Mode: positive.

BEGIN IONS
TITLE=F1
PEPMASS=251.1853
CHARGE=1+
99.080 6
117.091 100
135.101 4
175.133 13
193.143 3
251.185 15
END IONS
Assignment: Composition C12H27O5+; not identified further. Confidence 1.00. RT 143 s.
Fragment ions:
- 251.185: C12H27O5+ precursor
- 175.133: C9H19O3+ (loss of C3H8O2)
- 135.101: C6H15O3+
- 117.091: C6H13O2+
- 99.080: C6H11O+

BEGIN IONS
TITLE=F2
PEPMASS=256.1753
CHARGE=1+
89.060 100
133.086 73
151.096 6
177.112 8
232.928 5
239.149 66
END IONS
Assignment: C10H22O6, seen as [M+NH4]+; assigned to pentaethylene glycol, OCCOCCOCCOCCOCCO. Confidence 0.91. RT 58 s.
Chance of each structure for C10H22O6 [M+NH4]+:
- pentaethylene glycol, OCCOCCOCCOCCOCCO 0.91
- other 0.09
Fragment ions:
- 239.149: C10H23O6+ (loss of NH3)
- 177.112: C8H17O4+ (piece *CCOCCOCCOCCO)
- 151.096: C6H15O4+ (piece *OCCOCCOCCO)
- 133.086: C6H13O3+ (piece *CCOCCOCCO)
- 89.060: C4H9O2+ (piece *CCOCCO)

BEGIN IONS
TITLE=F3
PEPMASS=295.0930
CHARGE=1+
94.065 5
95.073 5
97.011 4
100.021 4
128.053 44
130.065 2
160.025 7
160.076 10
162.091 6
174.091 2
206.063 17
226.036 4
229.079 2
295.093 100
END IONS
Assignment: Ion C14H19N2OS2+, likely [M+H]+ of C14H18N2OS2; structure open. Confidence 0.95. RT 146 s.
Fragment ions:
- 295.093: C14H19N2OS2+ precursor
- 229.079: C13H13N2S+ (loss of CH6OS)
- 226.036: C10H12NOS2+ (loss of C4H7N)
- 206.063: C11H12NOS+ (loss of C3H7NS)
- 174.091: C11H12NO+
- 162.091: C10H12NO+
- 160.076: C10H10NO+
- 160.025: C6H10NS2+
- 130.065: C9H8N+
- 128.053: C6H10NS+
- 100.021: C4H6NS+
- 97.011: C5H5S+
- 94.065: C6H8N+

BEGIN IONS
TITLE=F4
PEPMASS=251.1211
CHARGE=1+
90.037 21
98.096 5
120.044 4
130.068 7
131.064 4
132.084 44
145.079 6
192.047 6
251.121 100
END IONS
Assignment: Ion C13H19N2OS+, likely [M+H]+ of C13H18N2OS; structure open. Confidence 0.91. RT 163 s.
Chance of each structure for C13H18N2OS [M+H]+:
- CC(C)NCC1CSC(c2ccccc2O)=N1 (in silico) 0.08
- CC(C)NCC1CSC(=Nc2ccccc2)O1 (in silico) 0.03
- other 0.89
Fragment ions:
- 251.121: C13H19N2OS+ precursor
- 192.047: C10H10NOS+ (loss of C3H9N)
- 145.079: C6H13N2S+
- 132.084: C6H14NS+
- 131.064: C5H11N2S+
- 130.068: C6H12NS+
- 120.044: C7H6NO+
- 98.096: C6H12N+
- 90.037: C3H8NS+

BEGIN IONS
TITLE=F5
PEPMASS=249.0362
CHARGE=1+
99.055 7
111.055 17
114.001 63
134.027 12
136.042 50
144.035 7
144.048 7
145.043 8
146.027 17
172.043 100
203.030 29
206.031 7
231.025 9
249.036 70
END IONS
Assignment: Ion C8H13N2O3S2+, likely [M+H]+ of C8H12N2O3S2; structure open. Confidence 0.95. RT 123 s.
Fragment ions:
- 249.036: C8H13N2O3S2+ precursor
- 231.025: C8H11N2O2S2+ (loss of H2O)
- 206.031: C7H12NO2S2+ (loss of HNCO)
- 203.030: C7H11N2OS2+ (loss of CH2O2)
- 172.043: C7H10NO2S+ (loss of CH3NOS)
- 146.027: C5H8NO2S+
- 145.043: C5H9N2OS+
- 144.048: C6H10NOS+
- 136.042: C4H10NO2S+
- 134.027: C4H8NO2S+
- 114.001: C4H4NOS+
- 111.055: C5H7N2O+
- 99.055: C4H7N2O+

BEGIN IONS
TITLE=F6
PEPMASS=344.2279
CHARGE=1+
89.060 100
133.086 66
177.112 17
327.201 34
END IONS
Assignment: C14H30O8, seen as [M+NH4]+; assigned to heptaethylene glycol, OCCOCCOCCOCCOCCOCCOCCO. Confidence 0.96. RT 107 s.
Chance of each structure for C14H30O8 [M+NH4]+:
- heptaethylene glycol, OCCOCCOCCOCCOCCOCCOCCO 0.96
- other 0.04
Fragment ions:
- 327.201: C14H31O8+ (loss of NH3)
- 177.112: C8H17O4+ (piece *CCOCCOCCOCCO)
- 133.086: C6H13O3+ (piece *CCOCCOCCO)
- 89.060: C4H9O2+ (piece *CCOCCO)

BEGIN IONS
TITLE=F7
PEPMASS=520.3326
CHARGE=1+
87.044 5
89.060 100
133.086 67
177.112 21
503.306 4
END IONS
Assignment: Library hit: undecaethylene glycol; C22H46O12; [M+NH4]+; OCCOCCOCCOCCOCCOCCOCCOCCOCCOCCOCCO. Class: Organic oxygen compounds > Organooxygen compounds. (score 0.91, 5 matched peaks). RT 137 s.
Fragment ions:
- 503.306: C22H47O12+ (loss of NH3)
- 177.112: C8H17O4+ (piece *CCOCCOCCOCCO)
- 133.086: C6H13O3+ (piece *CCOCCOCCO)
- 89.060: C4H9O2+ (piece *CCOCCO)
- 87.044: C4H7O2+

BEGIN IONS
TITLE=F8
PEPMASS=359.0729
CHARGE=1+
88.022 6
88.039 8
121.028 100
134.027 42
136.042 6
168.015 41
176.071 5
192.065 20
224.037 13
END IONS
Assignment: Ion C14H19N2O5S2+, likely [M+H]+ of C14H18N2O5S2; structure open. Confidence 0.97. RT 107 s.
Fragment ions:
- 224.037: C10H10NO3S+
- 192.065: C10H10NO3+
- 176.071: C10H10NO2+
- 168.015: C4H10NO2S2+
- 136.042: C4H10NO2S+
- 134.027: C4H8NO2S+
- 121.028: C7H5O2+
- 88.039: C3H6NO2+
- 88.022: C3H6NS+

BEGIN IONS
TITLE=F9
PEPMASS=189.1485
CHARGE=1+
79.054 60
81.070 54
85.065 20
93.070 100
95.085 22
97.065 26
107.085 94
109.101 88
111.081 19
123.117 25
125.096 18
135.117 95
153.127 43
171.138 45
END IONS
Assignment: Ion C10H21O3+, likely [M+H]+ of C10H20O3; structure open. Confidence 0.95. RT 108 s.
Fragment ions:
- 171.138: C10H19O2+ (loss of H2O)
- 153.127: C10H17O+ (loss of 2 H2O)
- 135.117: C10H15+ (loss of 3 H2O)
- 125.096: C8H13O+ (loss of C2H8O2)
- 123.117: C9H15+ (loss of CH6O3)
- 111.081: C7H11O+ (loss of C3H10O2)
- 109.101: C8H13+ (loss of C2H8O3)
- 107.085: C8H11+ (loss of C2H10O3)
- 97.065: C6H9O+ (loss of C4H12O2)
- 95.085: C7H11+ (loss of C3H10O3)
- 93.070: C7H9+ (loss of C3H12O3)
- 85.065: C5H9O+
- 81.070: C6H9+
- 79.054: C6H7+

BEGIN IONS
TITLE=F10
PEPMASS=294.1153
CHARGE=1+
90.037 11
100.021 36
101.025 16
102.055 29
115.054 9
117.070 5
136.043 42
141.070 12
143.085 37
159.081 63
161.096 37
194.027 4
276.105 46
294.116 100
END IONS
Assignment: Ion C15H20NO3S+, likely [M+H]+ of C15H19NO3S; structure open. Confidence 0.71. RT 152 s.
Fragment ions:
- 294.116: C15H20NO3S+ precursor
- 276.105: C15H18NO2S+ (loss of H2O)
- 194.027: C9H8NO2S+
- 161.096: C11H13O+
- 159.081: C11H11O+
- 143.085: C11H11+
- 141.070: C11H9+
- 136.043: C4H10NO2S+
- 117.070: C9H9+
- 115.054: C9H7+
- 102.055: C4H8NO2+
- 100.021: C4H6NS+
- 90.037: C3H8NS+

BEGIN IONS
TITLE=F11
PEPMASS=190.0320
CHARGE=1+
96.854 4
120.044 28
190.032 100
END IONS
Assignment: Composition C10H8NOS+; not identified further. Possibly formed in the source. Confidence 0.94. RT 145 s.
Fragment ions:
- 190.032: C10H8NOS+ precursor
- 120.044: C7H6NO+ (loss of C3H2S)

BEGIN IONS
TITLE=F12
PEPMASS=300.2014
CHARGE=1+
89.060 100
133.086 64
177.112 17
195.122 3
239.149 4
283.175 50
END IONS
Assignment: C12H26O7, seen as [M+NH4]+; assigned to Hexaethylene glycol, OCCOCCOCCOCCOCCOCCO. Likely class: Organooxygen compounds. Confidence 0.95. RT 92 s.
Chance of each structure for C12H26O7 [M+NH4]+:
- Hexaethylene glycol, OCCOCCOCCOCCOCCOCCO 0.95
- other 0.05
Fragment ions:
- 283.175: C12H27O7+ (loss of NH3)
- 133.086: C6H13O3+ (piece *CCOCCOCCO)
- 89.060: C4H9O2+ (piece *CCOCCO)

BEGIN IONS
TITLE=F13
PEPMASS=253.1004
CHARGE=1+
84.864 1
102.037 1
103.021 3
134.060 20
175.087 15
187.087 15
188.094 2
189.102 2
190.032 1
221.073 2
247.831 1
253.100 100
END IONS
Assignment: Composition C12H17N2O2S+; not identified further. Confidence 0.94. RT 111 s.
Fragment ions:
- 253.100: C12H17N2O2S+ precursor
- 221.073: C11H13N2OS+ (loss of CH4O)
- 190.032: C10H8NOS+ (loss of C2H9NO)
- 189.102: C11H13N2O+ (loss of CH4OS)
- 187.087: C11H11N2O+ (loss of CH6OS)
- 175.087: C10H11N2O+ (loss of C2H6OS)
- 134.060: C8H8NO+
- 103.021: C4H7OS+
- 102.037: C4H8NS+

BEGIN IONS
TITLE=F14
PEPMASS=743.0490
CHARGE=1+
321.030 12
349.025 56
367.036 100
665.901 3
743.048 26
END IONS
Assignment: No confident match or formula. RT 127 s.

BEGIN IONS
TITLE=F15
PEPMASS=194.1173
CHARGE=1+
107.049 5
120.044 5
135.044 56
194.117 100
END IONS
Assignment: Composition C11H16NO2+; not identified further. Confidence 0.99. RT 162 s.
Fragment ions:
- 194.117: C11H16NO2+ precursor
- 135.044: C8H7O2+ (loss of C3H9N)
- 120.044: C7H6NO+ (loss of C4H10O)
- 107.049: C7H7O+ (loss of C4H9NO)

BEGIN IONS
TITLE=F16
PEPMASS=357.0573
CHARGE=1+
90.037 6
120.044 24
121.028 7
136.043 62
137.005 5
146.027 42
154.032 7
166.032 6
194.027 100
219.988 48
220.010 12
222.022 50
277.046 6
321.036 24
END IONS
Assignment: Ion C14H17N2O5S2+, likely [M+H]+ of C14H16N2O5S2; structure open. Likely class: Carboxylic acids and derivatives. Confidence 1.00. RT 159 s.
Fragment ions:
- 321.036: C14H13N2O3S2+ (loss of 2 H2O)
- 277.046: C13H13N2OS2+ (loss of CH4O4)
- 222.022: C10H8NO3S+
- 220.010: C7H10NO3S2+
- 219.988: C10H6NOS2+
- 194.027: C9H8NO2S+
- 166.032: C8H8NOS+
- 154.032: C7H8NOS+
- 146.027: C5H8NO2S+
- 137.005: C7H5OS+
- 136.043: C4H10NO2S+
- 121.028: C7H5O2+
- 120.044: C7H6NO+
- 90.037: C3H8NS+

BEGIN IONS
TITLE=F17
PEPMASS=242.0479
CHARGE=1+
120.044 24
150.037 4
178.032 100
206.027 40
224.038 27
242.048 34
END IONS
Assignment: Ion C10H12NO4S+, likely [M+H]+ of C10H11NO4S; structure open. Confidence 0.98. RT 148 s.
Chance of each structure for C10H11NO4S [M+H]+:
- O=C(O)c1ccccc1NC(CS)C(=O)O (in silico) 0.08
- Oc1ccccc1C1=NC(O)(C(O)O)CS1 (in silico) 0.04
- other 0.88
Fragment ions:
- 242.048: C10H12NO4S+ precursor
- 224.038: C10H10NO3S+ (loss of H2O)
- 206.027: C10H8NO2S+ (loss of 2 H2O)
- 178.032: C9H8NOS+ (loss of CH2O2 + H2O)
- 120.044: C7H6NO+

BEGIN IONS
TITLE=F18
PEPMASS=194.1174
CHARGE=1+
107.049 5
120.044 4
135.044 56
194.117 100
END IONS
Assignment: Composition C11H16NO2+; not identified further. Confidence 0.99. RT 92 s.
Fragment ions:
- 194.117: C11H16NO2+ precursor
- 135.044: C8H7O2+ (loss of C3H9N)
- 120.044: C7H6NO+ (loss of C4H10O)
- 107.049: C7H7O+ (loss of C4H9NO)

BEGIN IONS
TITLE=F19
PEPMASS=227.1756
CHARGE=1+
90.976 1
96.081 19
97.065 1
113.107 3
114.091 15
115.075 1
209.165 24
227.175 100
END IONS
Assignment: Composition C12H23N2O2+; not identified further. Confidence 0.99. RT 54 s.
Fragment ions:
- 227.175: C12H23N2O2+ precursor
- 209.165: C12H21N2O+ (loss of H2O)
- 114.091: C6H12NO+
- 113.107: C6H13N2+
- 96.081: C6H10N+

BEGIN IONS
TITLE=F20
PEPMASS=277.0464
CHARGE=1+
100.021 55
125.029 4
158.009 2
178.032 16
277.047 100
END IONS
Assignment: Tentative composition C13H13N2OS2+. Confidence 0.62. RT 162 s.
Fragment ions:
- 277.047: C13H13N2OS2+ precursor
- 178.032: C9H8NOS+ (loss of C4H5NS)
- 158.009: C6H8NS2+
- 100.021: C4H6NS+

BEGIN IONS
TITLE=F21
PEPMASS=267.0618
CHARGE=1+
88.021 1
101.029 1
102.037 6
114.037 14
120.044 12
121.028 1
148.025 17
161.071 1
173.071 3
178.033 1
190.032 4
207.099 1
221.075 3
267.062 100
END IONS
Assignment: Ion C12H15N2OS2+, likely [M+H]+ of C12H14N2OS2; structure open. Confidence 0.91. RT 122 s.
Chance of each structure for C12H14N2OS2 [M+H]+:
- Oc1ccccc1C1=NC(C2NCCS2)CS1 (in silico) 0.17
- other 0.83
Fragment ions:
- 267.062: C12H15N2OS2+ precursor
- 221.075: C11H13N2OS+ (loss of CH2S)
- 190.032: C10H8NOS+ (loss of C2H7NS)
- 173.071: C10H9N2O+ (loss of C2H6S2)
- 161.071: C9H9N2O+
- 148.025: C5H10NS2+
- 120.044: C7H6NO+
- 114.037: C5H8NS+
- 102.037: C4H8NS+
- 88.021: C3H6NS+

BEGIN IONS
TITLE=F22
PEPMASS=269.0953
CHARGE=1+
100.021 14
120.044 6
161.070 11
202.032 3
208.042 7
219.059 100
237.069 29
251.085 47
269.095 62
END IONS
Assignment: Ion C12H17N2O3S+, likely [M+H]+ of C12H16N2O3S; structure open. Confidence 0.94. RT 102 s.
Fragment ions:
- 269.095: C12H17N2O3S+ precursor
- 251.085: C12H15N2O2S+ (loss of H2O)
- 237.069: C11H13N2O2S+ (loss of CH4O)
- 219.059: C11H11N2OS+ (loss of CH6O2)
- 208.042: C10H10NO2S+ (loss of C2H7NO)
- 161.070: C9H9N2O+
- 120.044: C7H6NO+
- 100.021: C4H6NS+

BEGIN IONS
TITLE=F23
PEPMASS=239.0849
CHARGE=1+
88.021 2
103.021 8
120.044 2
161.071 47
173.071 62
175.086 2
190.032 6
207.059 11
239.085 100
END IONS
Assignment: Ion C11H15N2O2S+, likely [M+H]+ of C11H14N2O2S; structure open. Confidence 0.88. RT 104 s.
Fragment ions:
- 239.085: C11H15N2O2S+ precursor
- 207.059: C10H11N2OS+ (loss of CH4O)
- 190.032: C10H8NOS+ (loss of CH7NO)
- 173.071: C10H9N2O+ (loss of CH6OS)
- 161.071: C9H9N2O+ (loss of C2H6OS)
- 103.021: C4H7OS+

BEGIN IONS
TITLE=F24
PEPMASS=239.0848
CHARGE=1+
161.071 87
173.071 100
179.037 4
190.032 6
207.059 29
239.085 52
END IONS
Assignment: Ion C11H15N2O2S+, likely [M+H]+ of C11H14N2O2S; structure open. Confidence 0.88. RT 129 s.
Fragment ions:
- 239.085: C11H15N2O2S+ precursor
- 207.059: C10H11N2OS+ (loss of CH4O)
- 190.032: C10H8NOS+ (loss of CH7NO)
- 173.071: C10H9N2O+ (loss of CH6OS)
- 161.071: C9H9N2O+ (loss of C2H6OS)

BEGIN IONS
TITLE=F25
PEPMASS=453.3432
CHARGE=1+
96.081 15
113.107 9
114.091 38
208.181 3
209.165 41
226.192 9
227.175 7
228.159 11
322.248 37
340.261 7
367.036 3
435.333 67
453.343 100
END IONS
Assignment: Composition C24H45N4O4+; not identified further. Likely class: Lactams. Confidence 0.99. RT 140 s.
Fragment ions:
- 453.343: C24H45N4O4+ precursor
- 435.333: C24H43N4O3+ (loss of H2O)
- 322.248: C18H32N3O2+
- 228.159: C12H22NO3+
- 227.175: C12H23N2O2+
- 226.192: C12H24N3O+
- 209.165: C12H21N2O+
- 208.181: C12H22N3+
- 114.091: C6H12NO+
- 113.107: C6H13N2+
- 96.081: C6H10N+

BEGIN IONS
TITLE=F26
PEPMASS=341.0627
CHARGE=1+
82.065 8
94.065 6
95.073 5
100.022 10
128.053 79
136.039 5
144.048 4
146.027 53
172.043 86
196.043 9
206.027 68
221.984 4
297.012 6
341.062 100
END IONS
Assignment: Ion C14H17N2O4S2+, likely [M+H]+ of C14H16N2O4S2; structure open. Likely class: Carboxylic acids and derivatives. Confidence 0.99. RT 162 s.
Fragment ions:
- 341.062: C14H17N2O4S2+ precursor
- 206.027: C10H8NO2S+
- 196.043: C9H10NO2S+
- 172.043: C7H10NO2S+
- 146.027: C5H8NO2S+
- 144.048: C6H10NOS+
- 136.039: C7H6NO2+
- 128.053: C6H10NS+
- 100.022: C4H6NS+
- 94.065: C6H8N+
- 82.065: C5H8N+

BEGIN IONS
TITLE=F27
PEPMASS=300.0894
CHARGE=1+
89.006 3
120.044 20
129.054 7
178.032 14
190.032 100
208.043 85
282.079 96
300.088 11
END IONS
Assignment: Ion C13H18NO5S+, likely [M+H]+ of C13H17NO5S; structure open. Confidence 0.90. RT 164 s.
Fragment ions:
- 300.088: C13H18NO5S+ precursor
- 282.079: C13H16NO4S+ (loss of H2O)
- 208.043: C10H10NO2S+ (loss of C3H8O3)
- 190.032: C10H8NOS+
- 178.032: C9H8NOS+
- 129.054: C6H9O3+
- 120.044: C7H6NO+

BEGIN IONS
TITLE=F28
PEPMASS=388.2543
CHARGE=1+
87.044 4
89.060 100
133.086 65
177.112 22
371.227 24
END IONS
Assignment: C16H34O9, seen as [M+NH4]+; assigned to Octaethylene glycol, OCCOCCOCCOCCOCCOCCOCCOCCO. Confidence 0.91. RT 117 s.
Chance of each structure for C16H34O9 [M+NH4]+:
- Octaethylene glycol, OCCOCCOCCOCCOCCOCCOCCOCCO 0.91
- other 0.09
Fragment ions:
- 371.227: C16H35O9+ (loss of NH3)
- 177.112: C8H17O4+ (piece *CCOCCOCCOCCO)
- 133.086: C6H13O3+ (piece *CCOCCOCCO)
- 89.060: C4H9O2+ (piece *CCOCCO)
- 87.044: C4H7O2+

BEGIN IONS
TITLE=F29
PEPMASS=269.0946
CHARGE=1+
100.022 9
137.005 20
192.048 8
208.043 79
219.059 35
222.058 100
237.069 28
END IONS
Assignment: Ion C12H17N2O3S+, likely [M+H]+ of C12H16N2O3S; structure open. Confidence 0.97. RT 140 s.
Fragment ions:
- 237.069: C11H13N2O2S+ (loss of CH4O)
- 222.058: C11H12NO2S+ (loss of CH5NO)
- 219.059: C11H11N2OS+ (loss of CH6O2)
- 208.043: C10H10NO2S+ (loss of C2H7NO)
- 192.048: C10H10NOS+ (loss of C2H7NO2)
- 137.005: C7H5OS+
- 100.022: C4H6NS+

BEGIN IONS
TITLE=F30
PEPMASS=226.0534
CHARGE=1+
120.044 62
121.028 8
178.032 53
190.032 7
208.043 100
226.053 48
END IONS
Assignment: Ion C10H12NO3S+, likely [M+H]+ of C10H11NO3S; structure open. Confidence 0.96. RT 163 s.
Chance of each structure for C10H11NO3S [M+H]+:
- OCC1N=C(c2ccccc2O)SC1O (in silico) 0.05
- Oc1ccccc1C1=NC(C(O)O)CS1 (in silico) 0.04
- OCC1(O)CSC(c2ccccc2O)=N1 (in silico) 0.03
- other 0.88
Fragment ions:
- 226.053: C10H12NO3S+ precursor
- 208.043: C10H10NO2S+ (loss of H2O)
- 190.032: C10H8NOS+ (loss of 2 H2O)
- 178.032: C9H8NOS+ (loss of CH4O2)
- 121.028: C7H5O2+
- 120.044: C7H6NO+

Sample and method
Species: Pseudomonas
Mass spectrometer: Q Exactive
Study design: Bioactivity-guided fractionation of a crude Pseudomonas extract. The extract was separated by solid-phase extraction steps and numbered fractions, which were analysed by LC-MS/MS.
Fraction: 7
Dataset: Fractions Pseudomonas
